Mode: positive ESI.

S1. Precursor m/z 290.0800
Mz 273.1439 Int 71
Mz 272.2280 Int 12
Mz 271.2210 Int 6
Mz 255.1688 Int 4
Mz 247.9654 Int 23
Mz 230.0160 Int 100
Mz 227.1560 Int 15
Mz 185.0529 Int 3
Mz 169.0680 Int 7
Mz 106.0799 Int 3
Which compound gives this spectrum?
Not annotated. It comes off at 1811 s.

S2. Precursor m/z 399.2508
Mz 381.3167 Int 4
Mz 353.3212 Int 3
Mz 299.1626 Int 22 <C12H28O6P+ (loss of C6H12O)>
Mz 296.2956 Int 6
Mz 243.0997 Int 5 <C8H20O6P+ (loss of C10H20O)>
Mz 199.0734 Int 100 <C6H16O5P+>
Mz 143.0107 Int 21 <C2H8O5P+>
Mz 125.0001 Int 5 <C2H6O4P+>
Mz 101.0961 Int 14 <C6H13O+>
Mz 98.9841 Int 9 <H4O4P+>
Best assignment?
[M+H]+ of C18H39O7P. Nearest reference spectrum Tri(butoxyethyl)phosphate, CCCCOCCOP(=O)(OCCOCCCC)OCCOCCCC; the fit is partial, so an isomer is as likely. It comes off at 1816 s.

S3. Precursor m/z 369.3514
Mz 369.3526 Int 100 <C27H45+ (precursor)>
Mz 259.2428 Int 5 <C19H31+ (loss of C8H14)>
Mz 243.2114 Int 6 <C18H27+ (loss of C9H18)>
Mz 215.1802 Int 6 <C16H23+ (loss of C11H22)>
Mz 175.1487 Int 7 <C13H19+ (loss of C14H26)>
Mz 161.1330 Int 14 <C12H17+>
Mz 149.1330 Int 7 <C11H17+>
Mz 147.1174 Int 13 <C11H15+>
Mz 135.1172 Int 10 <C10H15+>
Mz 109.1014 Int 6 <C8H13+>
Annotation?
The ion is C27H45+. Confidence 1.00. It comes off at 1821 s.

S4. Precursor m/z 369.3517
Mz 369.3524 Int 100 <C27H45+ (precursor)>
Mz 257.2271 Int 5 <C19H29+ (loss of C8H16)>
Mz 243.2112 Int 6 <C18H27+ (loss of C9H18)>
Mz 215.1801 Int 5 <C16H23+ (loss of C11H22)>
Mz 175.1485 Int 6 <C13H19+ (loss of C14H26)>
Mz 161.1328 Int 12 <C12H17+>
Mz 149.1328 Int 6 <C11H17+>
Mz 147.1172 Int 10 <C11H15+>
Mz 135.1172 Int 8 <C10H15+>
Mz 109.1013 Int 5 <C8H13+>
What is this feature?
The ion is C27H45+. Confidence 1.00. It comes off at 1827 s.

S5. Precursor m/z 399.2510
Mz 381.3164 Int 4
Mz 299.1626 Int 21 <C12H28O6P+ (loss of C6H12O)>
Mz 296.2952 Int 6
Mz 267.1202 Int 2
Mz 243.1000 Int 4 <C8H20O6P+ (loss of C10H20O)>
Mz 199.0734 Int 100 <C6H16O5P+>
Mz 143.0107 Int 20 <C2H8O5P+>
Mz 125.0001 Int 5 <C2H6O4P+>
Mz 101.0961 Int 13 <C6H13O+>
Mz 98.9842 Int 9 <H4O4P+>
What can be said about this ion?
Tentative: Tri(butoxyethyl)phosphate (C18H39O7P, [M+H]+), CCCCOCCOP(=O)(OCCOCCCC)OCCOCCCC, or a close isomer. It comes off at 1830 s.

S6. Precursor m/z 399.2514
Mz 381.3155 Int 4
Mz 353.3205 Int 3
Mz 299.1625 Int 21 <C12H28O6P+ (loss of C6H12O)>
Mz 296.2950 Int 6
Mz 243.0997 Int 4 <C8H20O6P+ (loss of C10H20O)>
Mz 199.0733 Int 100 <C6H16O5P+>
Mz 143.0107 Int 20 <C2H8O5P+>
Mz 125.0001 Int 5 <C2H6O4P+>
Mz 101.0961 Int 13 <C6H13O+>
Mz 98.9842 Int 9 <H4O4P+>
Identity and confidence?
C18H39O7P, [M+H]+: Tri(butoxyethyl)phosphate or an isomer (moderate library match). CCCCOCCOP(=O)(OCCOCCCC)OCCOCCCC. It comes off at 1842 s.

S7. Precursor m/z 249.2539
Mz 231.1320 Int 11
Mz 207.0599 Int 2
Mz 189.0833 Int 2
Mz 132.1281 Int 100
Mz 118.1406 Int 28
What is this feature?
Unassigned. It comes off at 1844 s.

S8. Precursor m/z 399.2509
Mz 381.3163 Int 4
Mz 353.3200 Int 2
Mz 299.1625 Int 20 <C12H28O6P+ (loss of C6H12O)>
Mz 296.2954 Int 6
Mz 243.0998 Int 4 <C8H20O6P+ (loss of C10H20O)>
Mz 199.0734 Int 100 <C6H16O5P+>
Mz 143.0106 Int 20 <C2H8O5P+>
Mz 125.0001 Int 6 <C2H6O4P+>
Mz 101.0961 Int 13 <C6H13O+>
Mz 98.9841 Int 9 <H4O4P+>
Annotation?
Tentative: Tri(butoxyethyl)phosphate (C18H39O7P, [M+H]+), CCCCOCCOP(=O)(OCCOCCCC)OCCOCCCC, or a close isomer. It comes off at 1850 s.

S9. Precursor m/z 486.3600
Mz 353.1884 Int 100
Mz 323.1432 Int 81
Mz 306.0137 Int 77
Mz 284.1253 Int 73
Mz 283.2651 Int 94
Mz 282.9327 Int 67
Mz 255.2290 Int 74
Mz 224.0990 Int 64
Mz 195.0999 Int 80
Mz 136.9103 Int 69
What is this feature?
Unassigned. It comes off at 1855 s.

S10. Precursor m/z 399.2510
Mz 381.3156 Int 4
Mz 299.1624 Int 22 <C12H28O6P+ (loss of C6H12O)>
Mz 296.2951 Int 6
Mz 267.1211 Int 3
Mz 243.0993 Int 4 <C8H20O6P+ (loss of C10H20O)>
Mz 199.0733 Int 100 <C6H16O5P+>
Mz 143.0106 Int 19 <C2H8O5P+>
Mz 124.9999 Int 6 <C2H6O4P+>
Mz 101.0960 Int 14 <C6H13O+>
Mz 98.9841 Int 10 <H4O4P+>
Which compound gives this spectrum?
Formula C18H39O7P, ion [M+H]+. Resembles Tri(butoxyethyl)phosphate (CCCCOCCOP(=O)(OCCOCCCC)OCCOCCCC) but not peak for peak; possibly an isomer. It comes off at 1859 s.

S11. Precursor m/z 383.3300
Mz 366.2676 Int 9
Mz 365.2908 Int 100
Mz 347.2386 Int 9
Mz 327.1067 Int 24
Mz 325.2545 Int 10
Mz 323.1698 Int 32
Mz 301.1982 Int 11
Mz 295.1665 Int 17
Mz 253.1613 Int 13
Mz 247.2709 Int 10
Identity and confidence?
Unknown. It comes off at 1863 s.

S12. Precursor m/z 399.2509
Mz 381.3165 Int 4
Mz 353.3206 Int 3
Mz 299.1627 Int 23 <C12H28O6P+ (loss of C6H12O)>
Mz 296.2954 Int 6
Mz 243.1000 Int 4 <C8H20O6P+ (loss of C10H20O)>
Mz 199.0735 Int 100 <C6H16O5P+>
Mz 143.0108 Int 21 <C2H8O5P+>
Mz 125.0002 Int 5 <C2H6O4P+>
Mz 101.0961 Int 14 <C6H13O+>
Mz 98.9842 Int 9 <H4O4P+>
Identity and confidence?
Tentative: Tri(butoxyethyl)phosphate (C18H39O7P, [M+H]+), CCCCOCCOP(=O)(OCCOCCCC)OCCOCCCC, or a close isomer. It comes off at 1867 s.

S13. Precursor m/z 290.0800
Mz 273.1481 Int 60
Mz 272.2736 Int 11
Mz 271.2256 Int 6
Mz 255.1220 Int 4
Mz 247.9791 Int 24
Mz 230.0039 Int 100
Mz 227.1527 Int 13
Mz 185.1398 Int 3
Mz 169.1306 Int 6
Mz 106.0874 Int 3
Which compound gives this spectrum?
No confident match or formula. It comes off at 1870 s.

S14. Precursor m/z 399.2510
Mz 381.3158 Int 4
Mz 353.3210 Int 2
Mz 299.1624 Int 20 <C12H28O6P+ (loss of C6H12O)>
Mz 296.2950 Int 6
Mz 243.0994 Int 4 <C8H20O6P+ (loss of C10H20O)>
Mz 199.0733 Int 100 <C6H16O5P+>
Mz 143.0106 Int 21 <C2H8O5P+>
Mz 125.0000 Int 5 <C2H6O4P+>
Mz 101.0960 Int 14 <C6H13O+>
Mz 98.9841 Int 9 <H4O4P+>
What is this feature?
[M+H]+ of C18H39O7P. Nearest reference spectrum Tri(butoxyethyl)phosphate, CCCCOCCOP(=O)(OCCOCCCC)OCCOCCCC; the fit is partial, so an isomer is as likely. It comes off at 1875 s.

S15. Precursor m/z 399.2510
Mz 381.3163 Int 4
Mz 353.3210 Int 2
Mz 299.1623 Int 21 <C12H28O6P+ (loss of C6H12O)>
Mz 296.2949 Int 6
Mz 243.0997 Int 5 <C8H20O6P+ (loss of C10H20O)>
Mz 199.0732 Int 100 <C6H16O5P+>
Mz 143.0105 Int 19 <C2H8O5P+>
Mz 125.0000 Int 4 <C2H6O4P+>
Mz 101.0960 Int 13 <C6H13O+>
Mz 98.9841 Int 8 <H4O4P+>
Best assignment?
Formula C18H39O7P, ion [M+H]+. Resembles Tri(butoxyethyl)phosphate (O(CCOCCCC)P(=O)(OCCOCCCC)OCCOCCCC) but not peak for peak; possibly an isomer. It comes off at 1884 s.

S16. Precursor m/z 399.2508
Mz 381.3166 Int 4
Mz 353.3211 Int 3
Mz 299.1626 Int 21 <C12H28O6P+ (loss of C6H12O)>
Mz 296.2951 Int 6
Mz 243.0997 Int 4 <C8H20O6P+ (loss of C10H20O)>
Mz 199.0734 Int 100 <C6H16O5P+>
Mz 143.0107 Int 20 <C2H8O5P+>
Mz 125.0001 Int 6 <C2H6O4P+>
Mz 101.0961 Int 14 <C6H13O+>
Mz 98.9842 Int 9 <H4O4P+>
What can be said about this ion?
C18H39O7P, [M+H]+: Tri(butoxyethyl)phosphate or an isomer (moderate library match). CCCCOCCOP(=O)(OCCOCCCC)OCCOCCCC. It comes off at 1892 s.

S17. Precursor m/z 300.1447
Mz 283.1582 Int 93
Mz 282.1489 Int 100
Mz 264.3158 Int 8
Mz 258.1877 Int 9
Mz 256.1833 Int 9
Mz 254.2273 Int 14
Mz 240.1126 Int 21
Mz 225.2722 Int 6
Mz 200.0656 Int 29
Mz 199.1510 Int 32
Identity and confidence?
Not annotated. It comes off at 1897 s.

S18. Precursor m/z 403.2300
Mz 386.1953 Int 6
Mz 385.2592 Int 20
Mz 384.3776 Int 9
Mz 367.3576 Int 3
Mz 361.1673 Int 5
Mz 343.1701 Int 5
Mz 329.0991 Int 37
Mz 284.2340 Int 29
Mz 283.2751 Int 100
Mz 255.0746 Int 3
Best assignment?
Unassigned. It comes off at 1898 s.

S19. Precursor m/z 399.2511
Mz 381.3160 Int 4
Mz 299.1628 Int 22 <C12H28O6P+ (loss of C6H12O)>
Mz 296.2955 Int 6
Mz 243.1001 Int 4 <C8H20O6P+ (loss of C10H20O)>
Mz 199.0735 Int 100 <C6H16O5P+>
Mz 143.0108 Int 20 <C2H8O5P+>
Mz 125.0002 Int 5 <C2H6O4P+>
Mz 111.0442 Int 3
Mz 101.0962 Int 15 <C6H13O+>
Mz 98.9842 Int 9 <H4O4P+>
Identity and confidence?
Formula C18H39O7P, ion [M+H]+. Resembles Tri(butoxyethyl)phosphate (CCCCOCCOP(=O)(OCCOCCCC)OCCOCCCC) but not peak for peak; possibly an isomer. It comes off at 1901 s.

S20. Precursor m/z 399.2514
Mz 381.3157 Int 5
Mz 353.3205 Int 3
Mz 299.1625 Int 23 <C12H28O6P+ (loss of C6H12O)>
Mz 296.2955 Int 6
Mz 243.0999 Int 5 <C8H20O6P+ (loss of C10H20O)>
Mz 199.0734 Int 100 <C6H16O5P+>
Mz 143.0107 Int 21 <C2H8O5P+>
Mz 125.0001 Int 5 <C2H6O4P+>
Mz 101.0961 Int 14 <C6H13O+>
Mz 98.9842 Int 10 <H4O4P+>
Annotation?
Formula C18H39O7P, ion [M+H]+. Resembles Tri(butoxyethyl)phosphate (CCCCOCCOP(=O)(OCCOCCCC)OCCOCCCC) but not peak for peak; possibly an isomer. It comes off at 1914 s.

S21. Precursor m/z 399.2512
Mz 381.3146 Int 5
Mz 353.3206 Int 3
Mz 299.1627 Int 22 <C12H28O6P+ (loss of C6H12O)>
Mz 296.2955 Int 7
Mz 243.0998 Int 4 <C8H20O6P+ (loss of C10H20O)>
Mz 199.0734 Int 100 <C6H16O5P+>
Mz 143.0107 Int 19 <C2H8O5P+>
Mz 125.0001 Int 5 <C2H6O4P+>
Mz 101.0961 Int 13 <C6H13O+>
Mz 98.9842 Int 9 <H4O4P+>
Annotation?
C18H39O7P, [M+H]+: Tri(butoxyethyl)phosphate or an isomer (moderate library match). CCCCOCCOP(=O)(OCCOCCCC)OCCOCCCC. It comes off at 1922 s.

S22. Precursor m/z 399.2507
Mz 381.3162 Int 4
Mz 299.1626 Int 22 <C12H28O6P+ (loss of C6H12O)>
Mz 296.2953 Int 6
Mz 243.0998 Int 4 <C8H20O6P+ (loss of C10H20O)>
Mz 199.0734 Int 100 <C6H16O5P+>
Mz 143.0107 Int 19 <C2H8O5P+>
Mz 125.0002 Int 5 <C2H6O4P+>
Mz 111.0440 Int 2
Mz 101.0961 Int 14 <C6H13O+>
Mz 98.9842 Int 10 <H4O4P+>
Which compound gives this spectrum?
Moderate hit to Tri(butoxyethyl)phosphate, CCCCOCCOP(=O)(OCCOCCCC)OCCOCCCC; C18H39O7P as [M+H]+. The formula is firmer than the structure. It comes off at 1937 s.

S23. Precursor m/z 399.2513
Mz 381.3160 Int 4
Mz 353.3210 Int 3
Mz 299.1626 Int 21 <C12H28O6P+ (loss of C6H12O)>
Mz 296.2953 Int 7
Mz 243.0998 Int 4 <C8H20O6P+ (loss of C10H20O)>
Mz 199.0734 Int 100 <C6H16O5P+>
Mz 143.0107 Int 21 <C2H8O5P+>
Mz 125.0001 Int 6 <C2H6O4P+>
Mz 101.0961 Int 13 <C6H13O+>
Mz 98.9841 Int 9 <H4O4P+>
Identity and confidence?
Tentative: Tri(butoxyethyl)phosphate (C18H39O7P, [M+H]+), CCCCOCCOP(=O)(OCCOCCCC)OCCOCCCC, or a close isomer. It comes off at 1945 s.

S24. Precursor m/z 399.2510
Mz 381.3161 Int 4
Mz 353.3202 Int 3
Mz 299.1624 Int 23 <C12H28O6P+ (loss of C6H12O)>
Mz 296.2953 Int 7
Mz 243.0998 Int 4 <C8H20O6P+ (loss of C10H20O)>
Mz 199.0733 Int 100 <C6H16O5P+>
Mz 143.0106 Int 21 <C2H8O5P+>
Mz 124.9999 Int 6 <C2H6O4P+>
Mz 101.0960 Int 14 <C6H13O+>
Mz 98.9841 Int 9 <H4O4P+>
Annotation?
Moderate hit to Tri(butoxyethyl)phosphate, O(CCOCCCC)P(=O)(OCCOCCCC)OCCOCCCC; C18H39O7P as [M+H]+. The formula is firmer than the structure. It comes off at 1954 s.

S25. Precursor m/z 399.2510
Mz 381.3168 Int 4
Mz 299.1624 Int 21 <C12H28O6P+ (loss of C6H12O)>
Mz 296.2953 Int 6
Mz 267.1206 Int 3
Mz 243.0994 Int 4 <C8H20O6P+ (loss of C10H20O)>
Mz 199.0733 Int 100 <C6H16O5P+>
Mz 143.0106 Int 21 <C2H8O5P+>
Mz 125.0000 Int 7 <C2H6O4P+>
Mz 101.0960 Int 13 <C6H13O+>
Mz 98.9841 Int 9 <H4O4P+>
What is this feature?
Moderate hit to Tri(butoxyethyl)phosphate, CCCCOCCOP(=O)(OCCOCCCC)OCCOCCCC; C18H39O7P as [M+H]+. The formula is firmer than the structure. It comes off at 1961 s.

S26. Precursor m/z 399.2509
Mz 381.3162 Int 4
Mz 353.3206 Int 2
Mz 299.1627 Int 20 <C12H28O6P+ (loss of C6H12O)>
Mz 296.2952 Int 6
Mz 243.1003 Int 3 <C8H20O6P+ (loss of C10H20O)>
Mz 199.0735 Int 100 <C6H16O5P+>
Mz 143.0107 Int 21 <C2H8O5P+>
Mz 125.0002 Int 6 <C2H6O4P+>
Mz 101.0961 Int 14 <C6H13O+>
Mz 98.9842 Int 9 <H4O4P+>
What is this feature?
C18H39O7P, [M+H]+: Tri(butoxyethyl)phosphate or an isomer (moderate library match). O(CCOCCCC)P(=O)(OCCOCCCC)OCCOCCCC. It comes off at 1970 s.

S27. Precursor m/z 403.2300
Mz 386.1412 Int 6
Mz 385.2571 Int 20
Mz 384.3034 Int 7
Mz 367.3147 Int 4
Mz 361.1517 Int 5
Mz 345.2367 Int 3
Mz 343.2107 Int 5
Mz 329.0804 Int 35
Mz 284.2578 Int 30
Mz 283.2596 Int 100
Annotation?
No annotation. It comes off at 1973 s.

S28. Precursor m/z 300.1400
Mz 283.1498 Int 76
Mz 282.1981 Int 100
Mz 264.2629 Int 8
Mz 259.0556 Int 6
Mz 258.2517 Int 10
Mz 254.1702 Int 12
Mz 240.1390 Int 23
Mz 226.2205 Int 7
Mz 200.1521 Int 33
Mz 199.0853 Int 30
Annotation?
Unknown. It comes off at 1974 s.

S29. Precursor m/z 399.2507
Mz 381.3152 Int 4
Mz 353.3206 Int 3
Mz 299.1623 Int 22 <C12H28O6P+ (loss of C6H12O)>
Mz 296.2951 Int 6
Mz 243.0992 Int 4 <C8H20O6P+ (loss of C10H20O)>
Mz 199.0732 Int 100 <C6H16O5P+>
Mz 143.0106 Int 18 <C2H8O5P+>
Mz 125.0000 Int 6 <C2H6O4P+>
Mz 101.0960 Int 14 <C6H13O+>
Mz 98.9840 Int 9 <H4O4P+>
Annotation?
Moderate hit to Tri(butoxyethyl)phosphate, C(COP(=O)(OCCOCCCC)OCCOCCCC)OCCCC; C18H39O7P as [M+H]+. The formula is firmer than the structure. It comes off at 1978 s.

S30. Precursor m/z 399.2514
Mz 381.3152 Int 4
Mz 299.1624 Int 21 <C12H28O6P+ (loss of C6H12O)>
Mz 296.2951 Int 5
Mz 267.1208 Int 3
Mz 243.0995 Int 5 <C8H20O6P+ (loss of C10H20O)>
Mz 199.0733 Int 100 <C6H16O5P+>
Mz 143.0106 Int 19 <C2H8O5P+>
Mz 125.0001 Int 5 <C2H6O4P+>
Mz 101.0960 Int 13 <C6H13O+>
Mz 98.9841 Int 8 <H4O4P+>
Best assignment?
Tentative: Tri(butoxyethyl)phosphate (C18H39O7P, [M+H]+), CCCCOCCOP(=O)(OCCOCCCC)OCCOCCCC, or a close isomer. It comes off at 1992 s.

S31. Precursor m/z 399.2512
Mz 381.3161 Int 4
Mz 353.3211 Int 3
Mz 299.1624 Int 22 <C12H28O6P+ (loss of C6H12O)>
Mz 296.2954 Int 6
Mz 243.0998 Int 4 <C8H20O6P+ (loss of C10H20O)>
Mz 199.0733 Int 100 <C6H16O5P+>
Mz 143.0106 Int 20 <C2H8O5P+>
Mz 125.0000 Int 6 <C2H6O4P+>
Mz 101.0960 Int 14 <C6H13O+>
Mz 98.9842 Int 9 <H4O4P+>
Identity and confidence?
[M+H]+ of C18H39O7P. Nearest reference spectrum Tri(butoxyethyl)phosphate, CCCCOCCOP(=O)(OCCOCCCC)OCCOCCCC; the fit is partial, so an isomer is as likely. It comes off at 2000 s.

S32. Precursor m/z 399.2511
Mz 381.3158 Int 4
Mz 353.3203 Int 3
Mz 299.1623 Int 23 <C12H28O6P+ (loss of C6H12O)>
Mz 296.2953 Int 6
Mz 243.0997 Int 4 <C8H20O6P+ (loss of C10H20O)>
Mz 199.0733 Int 100 <C6H16O5P+>
Mz 143.0106 Int 20 <C2H8O5P+>
Mz 125.0000 Int 5 <C2H6O4P+>
Mz 101.0960 Int 13 <C6H13O+>
Mz 98.9841 Int 9 <H4O4P+>
What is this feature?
C18H39O7P, [M+H]+: Tri(butoxyethyl)phosphate or an isomer (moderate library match). CCCCOCCOP(=O)(OCCOCCCC)OCCOCCCC. It comes off at 2008 s.

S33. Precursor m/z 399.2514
Mz 381.3162 Int 4
Mz 299.1624 Int 22 <C12H28O6P+ (loss of C6H12O)>
Mz 296.2950 Int 6
Mz 267.1207 Int 2
Mz 243.0994 Int 4 <C8H20O6P+ (loss of C10H20O)>
Mz 199.0732 Int 100 <C6H16O5P+>
Mz 143.0106 Int 21 <C2H8O5P+>
Mz 124.9999 Int 5 <C2H6O4P+>
Mz 101.0960 Int 15 <C6H13O+>
Mz 98.9841 Int 8 <H4O4P+>
What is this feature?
[M+H]+ of C18H39O7P. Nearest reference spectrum Tri(butoxyethyl)phosphate, CCCCOCCOP(=O)(OCCOCCCC)OCCOCCCC; the fit is partial, so an isomer is as likely. It comes off at 2023 s.

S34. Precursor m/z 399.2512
Mz 381.3157 Int 4
Mz 299.1626 Int 22 <C12H28O6P+ (loss of C6H12O)>
Mz 296.2952 Int 6
Mz 243.0999 Int 4 <C8H20O6P+ (loss of C10H20O)>
Mz 199.0734 Int 100 <C6H16O5P+>
Mz 143.0107 Int 20 <C2H8O5P+>
Mz 125.0001 Int 5 <C2H6O4P+>
Mz 111.0442 Int 3
Mz 101.0960 Int 13 <C6H13O+>
Mz 98.9841 Int 10 <H4O4P+>
Annotation?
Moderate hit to Tri(butoxyethyl)phosphate, CCCCOCCOP(=O)(OCCOCCCC)OCCOCCCC; C18H39O7P as [M+H]+. The formula is firmer than the structure. It comes off at 2036 s.

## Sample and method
Instrument: LTQ Velos ETD
Run type: pooled QC
Method: LC-MS/MS lipidomics positive mode
Data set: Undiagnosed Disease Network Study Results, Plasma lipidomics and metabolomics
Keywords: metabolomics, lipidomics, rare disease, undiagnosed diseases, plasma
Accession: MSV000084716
